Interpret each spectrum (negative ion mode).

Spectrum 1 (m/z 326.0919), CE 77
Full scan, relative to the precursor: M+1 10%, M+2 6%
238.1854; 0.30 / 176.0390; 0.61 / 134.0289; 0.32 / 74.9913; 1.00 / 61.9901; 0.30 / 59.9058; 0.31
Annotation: Not annotated. It comes off at 11.8 min.

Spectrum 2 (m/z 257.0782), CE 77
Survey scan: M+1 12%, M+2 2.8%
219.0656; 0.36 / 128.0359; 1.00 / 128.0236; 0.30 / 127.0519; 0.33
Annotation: The ion is C10H13N2O6-. Likely class: Carboxylic acids and derivatives. (p = 0.95). It comes off at 11.8 min.
Annotated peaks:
  m/z 127.0519 C5H7N2O2-
  m/z 128.0236 C4H4N2O3-•
  m/z 128.0359 C5H6NO3-

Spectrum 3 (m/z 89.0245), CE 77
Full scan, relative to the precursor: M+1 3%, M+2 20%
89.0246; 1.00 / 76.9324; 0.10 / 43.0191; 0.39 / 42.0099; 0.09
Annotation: The ion is C3H5O3-. (p = 1.00). It comes off at 11.8 min.
Annotated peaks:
  m/z 43.0191 C2H3O-
  m/z 89.0246 C3H5O3- (precursor)

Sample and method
Organism or sample type: Escherichia coli
Mass spectrometer: Thermo Orbitrap Exploris 240
Preparation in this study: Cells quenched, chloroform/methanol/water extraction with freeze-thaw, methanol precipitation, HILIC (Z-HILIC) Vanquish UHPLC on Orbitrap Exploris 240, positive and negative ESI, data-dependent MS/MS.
Material: bacterial cell pellet
Time: 4 h
Strain: clinical isolate
Dose: 4x MIC
Study: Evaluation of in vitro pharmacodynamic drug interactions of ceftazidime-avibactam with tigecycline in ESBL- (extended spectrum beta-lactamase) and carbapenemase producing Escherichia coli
